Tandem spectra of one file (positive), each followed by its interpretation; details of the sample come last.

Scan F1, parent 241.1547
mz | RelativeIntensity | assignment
84.0805 | 244 | C5H10N+
98.0961 | 34 | 
128.1067 | 320 | C7H14NO+
144.1016 | 172 | C7H14NO2+ loss of C5H7NO
168.1018 | 67 | C9H14NO2+ loss of C3H7NO
196.0966 | 999 | C10H14NO3+ loss of C2H7N
213.1595 | 49 | C11H21N2O2+ loss of CO
Assignment: The ion is C12H21N2O3+. Confidence 0.95. tR 1.3 min.

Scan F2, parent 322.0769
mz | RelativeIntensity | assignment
258.0608 | 161 | C10H12NO7+ loss of CH2O2 + H2O
276.0710 | 301 | C10H14NO8+ loss of CH2O2
286.0555 | 505 | C11H12NO8+ loss of 2 H2O
304.0661 | 999 | C11H14NO9+ loss of H2O
Assignment: Likely formula C11H15NO10 ([M+H]+, ion C11H16NO10+). Class: Carboxylic acids and derivatives. Confidence 0.97. tR 1.3 min.

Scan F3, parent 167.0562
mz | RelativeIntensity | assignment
55.0286 | 31 | 
96.0553 | 114 | C4H6N3+ loss of C2HNO2
123.0662 | 668 | C5H7N4+ loss of CO2
124.0502 | 999 | C5H6N3O+ loss of HNCO
139.0863 | 41 | 
142.0608 | 34 | 
149.0454 | 999 | C6H5N4O+ loss of H2O
150.0295 | 39 | 
167.0560 | 447 | C6H7N4O2+ precursor
Assignment: Likely formula C6H6N4O2 ([M+H]+, ion C6H7N4O2+). Class: Imidazopyrimidines. Confidence 1.00. tR 1.8 min.
Chance of each structure for C6H6N4O2 [M+H]+: 3-Methylxanthine, Cn1c(=O)[nH]c(=O)c2[nH]cnc21 0.38; 7-methylxanthine, Cn1cnc2nc(O)nc(O)c21 0.10; 5-amino-3-methylimidazo[4,5-d][1,3]oxazin-7-one, Cn1cnc2c(=O)oc(N)nc21 0.06; 7-methyl-3,9-dihydropurine-2,8-dione, Cn1c(=O)[nH]c2[nH]c(=O)ncc21 0.06; 9-Methylxanthine, Cn1cnc2c(=O)[nH]c(=O)[nH]c21 0.05; other 0.35

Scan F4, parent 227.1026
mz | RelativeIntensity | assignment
55.0225 | 34 | 
70.0648 | 76 | C4H8N+
116.0703 | 477 | C5H10NO2+
181.0968 | 237 | C9H13N2O2+ loss of CH2O2
209.0918 | 999 | C10H13N2O3+ loss of H2O
Assignment: Likely formula C10H14N2O4 ([M+H]+, ion C10H15N2O4+). Class: Carboxylic acids and derivatives. Confidence 0.99. tR 2.4 min.

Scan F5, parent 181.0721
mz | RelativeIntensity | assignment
55.0115 | 38 | 
55.0226 | 50 | 
55.0297 | 46 | 
55.0466 | 30 | 
108.0553 | 31 | C5H6N3+ loss of C2H3NO2
110.0710 | 100 | C5H8N3+ loss of C2HNO2
135.0663 | 88 | C6H7N4+ loss of CH2O2
137.0819 | 926 | C6H9N4+ loss of CO2
138.0658 | 324 | C6H8N3O+ loss of HNCO
163.0612 | 999 | C7H7N4O+ loss of H2O
181.0717 | 485 | C7H9N4O2+ precursor
Assignment: Level 3: C7H8N4O2 | [M+H]+ | Theobromine or isomer | Cn1cnc2c1c(O)nc(=O)n2C. (Imidazopyrimidines). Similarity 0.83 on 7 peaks. tR 2.7 min.

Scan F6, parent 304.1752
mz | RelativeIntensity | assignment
85.0277 | 30 | 
94.0923 | 35 | 
94.1177 | 77 | 
97.0644 | 95 | C6H9O+
115.0753 | 52 | C6H11O2+
125.0594 | 863 | C7H9O2+
143.0700 | 662 | C7H11O3+
144.1016 | 52 | C7H14NO2+
199.0974 | 42 | 
200.1015 | 52 | 
227.0911 | 999 | C11H15O5+ loss of C3H11NO
245.1017 | 964 | C11H17O6+ loss of C3H9N
270.1862 | 36 | 
Assignment: The ion is C14H26NO6+. Confidence 1.00. tR 3.9 min.

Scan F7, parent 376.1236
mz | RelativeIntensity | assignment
94.0651 | 124 | 
94.0693 | 120 | 
94.0823 | 99 | 
94.1172 | 126 | 
137.0595 | 999 | C8H9O2+
183.0649 | 868 | C9H11O4+
200.0907 | 464 | C9H14NO4+
200.1055 | 89 | 
207.0646 | 115 | C11H11O4+
225.0766 | 109 | 
245.0769 | 97 | 
249.0760 | 111 | C13H13O5+
270.2079 | 84 | 
323.0753 | 498 | C15H15O8+ loss of 2 H2O + NH3
341.0428 | 330 | 
341.0865 | 272 | C15H17O9+ loss of H2O + NH3
342.9442 | 112 | 
352.9214 | 95 | 
Assignment: The ion is C15H22NO10+. Class: Organooxygen compounds. Confidence 1.00. tR 3.9 min.

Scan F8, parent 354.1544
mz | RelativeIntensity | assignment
151.0388 | 999 | C8H7O3+
211.0598 | 258 | C10H11O5+
295.0809 | 140 | C14H15O7+ loss of C3H9N
341.0293 | 35 | 
Assignment: The ion is C17H24NO7+. Confidence 1.00. tR 4.4 min.

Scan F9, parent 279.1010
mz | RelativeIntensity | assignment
94.0282 | 47 | C5H4NO+
94.0480 | 47 | 
120.0473 | 53 | C4H10NOS+
154.0315 | 55 | C7H8NOS+
163.0061 | 62 | C5H7O4S+
166.0495 | 692 | C8H8NO3+
172.0428 | 57 | C7H10NO2S+
184.0601 | 336 | C8H10NO4+ loss of C2H9NOS
190.0531 | 63 | C7H12NO3S+ loss of C3H7NO2
191.0369 | 718 | C7H11O4S+ loss of C3H8N2O
200.1046 | 45 | 
208.0637 | 224 | C7H14NO4S+ loss of C3H5NO
232.0635 | 387 | C9H14NO4S+ loss of CH5NO
243.0795 | 999 | C10H15N2O3S+ loss of 2 H2O
244.0634 | 111 | C10H14NO4S+ loss of H2O + NH3
250.0742 | 90 | C9H16NO5S+ loss of CH3N
261.0901 | 788 | C10H17N2O4S+ loss of H2O
262.0743 | 183 | C10H16NO5S+ loss of NH3
Assignment: Likely formula C10H18N2O5S ([M+H]+, ion C10H19N2O5S+). Confidence 0.98. tR 4.6 min.

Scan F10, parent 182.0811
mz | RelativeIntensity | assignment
54.9721 | 69 | 
54.9741 | 96 | 
54.9775 | 101 | 
54.9845 | 121 | 
54.9888 | 99 | 
54.9901 | 97 | 
54.9978 | 113 | 
55.0003 | 92 | 
55.0077 | 140 | 
55.0122 | 69 | 
55.0235 | 75 | 
55.0293 | 68 | 
55.0358 | 67 | 
55.0484 | 85 | 
55.0602 | 79 | 
107.0488 | 999 | C7H7O+ loss of C2H5NO2
120.0875 | 61 | 
164.0705 | 143 | C9H10NO2+ loss of H2O
Assignment: The ion is C9H12NO3+. Confidence 0.97. tR 5.1 min.

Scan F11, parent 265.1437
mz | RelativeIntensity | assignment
94.0116 | 91 | 
94.0185 | 159 | 
94.0325 | 138 | 
94.0700 | 107 | 
94.1154 | 105 | 
130.0496 | 272 | 
151.0738 | 117 | 
196.1356 | 119 | 
196.2161 | 134 | 
196.2429 | 93 | 
200.1110 | 136 | 
201.1270 | 110 | C14H17O+ loss of CH2O2 + H2O
205.1222 | 292 | C13H17O2+ loss of C2H4O2
209.0802 | 448 | C11H13O4+ loss of C4H8
229.1224 | 153 | C15H17O2+ loss of 2 H2O
247.1076 | 104 | 
247.1329 | 999 | C15H19O3+ loss of H2O
248.0901 | 360 | 
Assignment: The ion is C15H21O4+. Confidence 0.94. tR 6.0 min.

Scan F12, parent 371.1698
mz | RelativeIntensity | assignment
94.0342 | 74 | 
94.0390 | 152 | 
94.0556 | 104 | 
94.0932 | 115 | 
94.1110 | 71 | 
120.0892 | 114 | 
149.1323 | 999 | C11H17+
177.1267 | 170 | C12H17O+
195.1377 | 357 | C12H19O2+
196.1833 | 100 | 
200.1087 | 136 | 
213.1483 | 134 | C12H21O3+
270.1993 | 119 | 
341.0222 | 336 | 
342.9533 | 123 | 
352.9128 | 100 | 
353.1584 | 167 | C18H25O7+ loss of H2O
355.0703 | 237 | 
Assignment: The ion is C18H27O8+. Confidence 0.91. tR 6.5 min.

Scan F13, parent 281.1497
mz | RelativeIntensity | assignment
94.0443 | 64 | 
94.0538 | 61 | 
94.1180 | 81 | 
94.1267 | 56 | 
134.0960 | 456 | C9H12N+
148.1114 | 73 | C10H14N+
175.1229 | 78 | C11H15N2+
176.1066 | 344 | C11H14NO+
193.1331 | 234 | C11H17N2O+ loss of C3H4O3
196.1896 | 61 | 
200.1133 | 80 | 
221.1280 | 999 | C12H17N2O2+ loss of C2H4O2
235.1429 | 62 | C13H19N2O2+ loss of CH2O2
239.1388 | 578 | C12H19N2O3+ loss of C2H2O
245.1270 | 102 | C14H17N2O2+ loss of 2 H2O
253.1544 | 787 | C13H21N2O3+ loss of CO
263.1387 | 938 | C14H19N2O3+ loss of H2O
265.0196 | 146 | 
Assignment: Formula only (level 4): C14H20N2O4, [M+H]+. tR 6.6 min.

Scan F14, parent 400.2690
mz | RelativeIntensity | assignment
119.0853 | 30 | 
133.1010 | 115 | C10H13+
139.0752 | 39 | 
143.0851 | 31 | 
144.1020 | 33 | 
161.1322 | 685 | C12H17+
175.1478 | 81 | C13H19+
179.1429 | 102 | C12H19O+
185.1321 | 178 | C14H17+
197.1535 | 210 | C12H21O2+
203.1429 | 151 | C14H19O+
221.1532 | 999 | C14H21O2+
239.1637 | 448 | C14H23O3+
257.1746 | 50 | C14H25O4+
341.0488 | 91 | 
342.9546 | 31 | 
Assignment: The ion is C21H38NO6+. Class: Fatty Acyls. Confidence 1.00. tR 6.9 min.

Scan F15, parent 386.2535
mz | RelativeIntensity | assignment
120.0806 | 109 | C8H10N+
133.1012 | 78 | C10H13+
161.1322 | 999 | C12H17+
171.1164 | 156 | C13H15+
179.1429 | 716 | C12H19O+
189.1270 | 296 | C13H17O+
196.1989 | 128 | 
196.2330 | 83 | 
200.1135 | 120 | 
207.1377 | 639 | C13H19O2+
225.1488 | 102 | C13H21O3+
270.1809 | 115 | 
281.1751 | 449 | C16H25O4+
309.1693 | 440 | C17H25O5+ loss of C3H11NO
327.1794 | 101 | C17H27O6+ loss of C3H9N
341.0377 | 369 | 
342.9493 | 122 | 
352.8889 | 142 | 
Assignment: The ion is C20H36NO6+. Confidence 0.99. tR 7.1 min.

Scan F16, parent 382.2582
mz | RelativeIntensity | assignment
120.0914 | 117 | 
145.1009 | 94 | C11H13+
161.1323 | 116 | C12H17+
185.1324 | 475 | C14H17+
196.1316 | 84 | 
196.1756 | 141 | 
196.1983 | 84 | 
196.2133 | 126 | 
196.2388 | 87 | 
200.1123 | 152 | 
203.1428 | 219 | C14H19O+
221.1530 | 203 | C14H21O2+
239.1637 | 999 | C14H23O3+
270.2018 | 138 | 
324.3474 | 89 | 
341.0605 | 440 | 
342.9543 | 117 | 
352.9207 | 129 | 
Assignment: The ion is C21H36NO5+. Confidence 0.90. tR 7.3 min.

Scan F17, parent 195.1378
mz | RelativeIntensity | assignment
54.9701 | 88 | 
54.9738 | 88 | 
54.9759 | 110 | 
54.9868 | 120 | 
54.9990 | 117 | 
55.0080 | 103 | 
55.0107 | 84 | 
55.0162 | 80 | 
55.0240 | 85 | 
83.0489 | 109 | C5H7O+
111.0436 | 135 | C6H7O2+ loss of C6H12
133.1011 | 109 | C10H13+ loss of C2H6O2
135.1164 | 475 | C10H15+ loss of C2H4O2
139.0750 | 94 | C8H11O2+ loss of C4H8
149.1321 | 245 | C11H17+ loss of CH2O2
159.1164 | 365 | C12H15+ loss of 2 H2O
167.1428 | 165 | C11H19O+ loss of CO
177.1270 | 999 | C12H17O+ loss of H2O
Assignment: The ion is C12H19O2+. Confidence 1.00. tR 7.3 min.

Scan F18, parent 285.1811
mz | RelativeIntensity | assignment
93.9923 | 51 | C4NO2+
94.0094 | 33 | 
94.0471 | 45 | 
94.0549 | 33 | 
94.0655 | 34 | 
129.0655 | 129 | C5H9N2O2+
130.0495 | 269 | C5H8NO3+
139.1115 | 110 | C9H15O+
147.0760 | 79 | C5H11N2O3+
156.1379 | 95 | C9H18NO+
196.0908 | 36 | 
196.1544 | 39 | 
196.2189 | 35 | 
200.1143 | 49 | 
240.1593 | 228 | C13H22NO3+ loss of CH3NO
267.1706 | 80 | C14H23N2O3+ loss of H2O
268.1539 | 999 | C14H22NO4+ loss of NH3
270.2013 | 35 | 
Assignment: The ion is C14H25N2O4+. Confidence 1.00. tR 7.5 min.

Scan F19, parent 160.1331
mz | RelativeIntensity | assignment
54.9726 | 58 | 
54.9756 | 69 | 
54.9869 | 108 | 
54.9955 | 79 | 
55.0027 | 62 | 
55.0047 | 74 | 
55.0075 | 137 | 
55.0175 | 49 | C3H3O+
55.0226 | 49 | 
55.0284 | 50 | 
55.0316 | 50 | 
55.0378 | 53 | 
55.0498 | 63 | 
55.0614 | 55 | 
94.0242 | 50 | 
94.0571 | 53 | 
94.1099 | 51 | 
114.1274 | 999 | C7H16N+ loss of CH2O2
Assignment: The ion is C8H18NO2+. Class: Carboxylic acids and derivatives. Confidence 0.99. tR 7.7 min.

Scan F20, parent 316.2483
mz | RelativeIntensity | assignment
94.0000 | 74 | 
94.0190 | 115 | 
94.0251 | 131 | 
94.0323 | 89 | 
94.0422 | 109 | 
94.0499 | 116 | C2H8NO3+
94.0707 | 132 | 
94.0825 | 80 | 
94.0952 | 91 | 
94.1038 | 108 | 
94.1307 | 95 | 
137.1326 | 89 | C10H17+
138.8728 | 62 | 
196.1564 | 91 | 
196.1928 | 88 | 
196.2381 | 99 | 
200.1145 | 138 | 
257.1747 | 999 | C14H25O4+ loss of C3H9N
Assignment: The ion is C17H34NO4+. Confidence 0.96. tR 8.3 min.

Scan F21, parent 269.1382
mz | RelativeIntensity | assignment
85.0281 | 213 | C4H5O2+
93.9982 | 40 | 
94.0103 | 45 | 
94.0248 | 54 | 
94.0317 | 38 | 
94.0555 | 38 | 
94.8807 | 34 | 
120.0830 | 42 | 
149.1324 | 167 | C11H17+
167.1429 | 463 | C11H19O+
185.1539 | 45 | C11H21O2+ loss of C3O3
196.1332 | 40 | 
196.2072 | 35 | 
196.2344 | 34 | 
200.1191 | 44 | 
209.1181 | 32 | 
251.1277 | 999 | C14H19O4+ loss of H2O
251.2001 | 101 | 
Assignment: The ion is C14H21O5+. Confidence 0.96. tR 8.6 min.

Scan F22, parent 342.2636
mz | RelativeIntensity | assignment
94.0205 | 91 | 
94.0355 | 75 | 
94.0410 | 47 | 
94.0478 | 68 | 
94.0546 | 42 | 
94.0936 | 78 | 
94.1195 | 53 | 
94.8823 | 45 | 
120.0852 | 72 | 
168.0379 | 47 | 
181.1582 | 137 | C12H21O+
196.1330 | 59 | C11H18NO2+
196.1523 | 42 | 
196.1887 | 48 | 
196.2099 | 54 | 
200.1199 | 76 | 
270.1910 | 81 | 
283.1900 | 999 | C16H27O4+ loss of C3H9N
Assignment: The ion is C19H36NO4+. Class: Fatty Acyls. Confidence 0.93. tR 9.0 min.

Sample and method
Source: Homo sapiens
Mass spectrometer: LTQ Orbitrap
Sample: material: urine; time: 360 min; method: positive ionization, DDA, LTQ Orbitrap; treatment: blueberry (Vaccinium corymbosum) supplement
Title: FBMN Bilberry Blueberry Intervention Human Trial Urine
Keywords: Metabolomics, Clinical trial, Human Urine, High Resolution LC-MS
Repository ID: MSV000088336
